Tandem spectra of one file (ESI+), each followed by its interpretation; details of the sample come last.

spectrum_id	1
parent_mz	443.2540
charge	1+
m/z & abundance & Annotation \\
79.0461 & 3 &  \\
94.0288 & 18 & C5H4NO+ \\
99.0034 & 3 &  \\
156.0054 & 2 &  \\
197.9678 & 2 &  \\
218.1172 & 5 & C13H16NO2+ \\
244.1323 & 5 & C15H18NO2+ \\
272.1999 & 6 & C18H26NO+ \\
300.1946 & 100 & C19H26NO2+ \\
318.2052 & 82 & C19H28NO3+ \\
344.1856 & 3 &  \\
393.2154 & 3 &  \\
Call: Ion formula C25H35N2O5+; adduct and structure open. Estimated probability 1.00. Elutes at 3263 s.

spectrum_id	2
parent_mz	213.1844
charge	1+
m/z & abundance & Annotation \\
55.0550 & 12 & C4H7+ \\
57.0342 & 11 & C3H5O+ \\
67.0549 & 22 & C5H7+ \\
69.0706 & 17 & C5H9+ \\
71.0498 & 24 & C4H7O+ \\
81.0703 & 52 & C6H9+ \\
83.0860 & 16 & C6H11+ \\
85.0651 & 12 & C5H9O+ \\
93.0700 & 13 & C7H9+ \\
95.0858 & 64 & C7H11+ \\
99.0806 & 10 & C6H11O+ \\
107.0857 & 21 & C8H11+ \\
109.1010 & 24 & C8H13+ \\
121.1012 & 26 &  \\
135.1164 & 25 & C10H15+ (loss of C3H10O2) \\
137.1321 & 10 & C10H17+ (loss of C3H8O2) \\
177.1634 & 29 & C13H21+ (loss of 2 H2O) \\
213.1841 & 100 & C13H25O2+ (precursor) \\
Call: Ion C13H25O2+, likely [M+H]+ of C13H24O2; structure open. Estimated probability 0.92. Elutes at 3262 s.

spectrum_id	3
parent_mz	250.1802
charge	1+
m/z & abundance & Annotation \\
57.0708 & 7 & C4H9+ \\
67.0549 & 8 & C5H7+ \\
81.0704 & 9 & C6H9+ \\
96.0446 & 11 & C5H6NO+ \\
98.0599 & 8 & C5H8NO+ \\
110.0603 & 21 & C6H8NO+ \\
122.0601 & 44 & C7H8NO+ \\
134.0595 & 15 & C8H8NO+ \\
136.0751 & 34 & C8H10NO+ \\
138.0908 & 14 & C8H12NO+ \\
148.0752 & 25 & C9H10NO+ \\
150.0902 & 13 & C9H12NO+ \\
153.1272 & 36 & C10H17O+ (loss of C5H7NO) \\
204.1739 & 42 & C14H22N+ (loss of CH2O2) \\
222.1842 & 13 & C14H24NO+ (loss of CO) \\
232.1686 & 100 & C15H22NO+ (loss of H2O) \\
233.9093 & 7 &  \\
250.1802 & 28 & C15H24NO2+ (precursor) \\
Call: Ion C15H24NO2+, likely [M+H]+ of C15H23NO2; structure open. Estimated probability 0.97. Elutes at 3262 s.
Ranked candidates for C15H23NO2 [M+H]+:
  0.05 CCCCCC(O)C=CCNc1ccc(O)cc1
  0.05 4-(4,8-dimethyl-6-oxonon-4-enyl)-1,2-dihydropyrrol-5-one, CC(=CC(=O)CC(C)C)CCCC1=CCNC1=O
  0.90 not listed

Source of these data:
Sample origin: Streptomyces coelicolor
Mass spectrometer: Diones UltiMate 3000
Preparation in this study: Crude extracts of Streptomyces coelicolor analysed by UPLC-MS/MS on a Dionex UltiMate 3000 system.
Title: Streptomyces data August 2019
Tags: Streptomyces
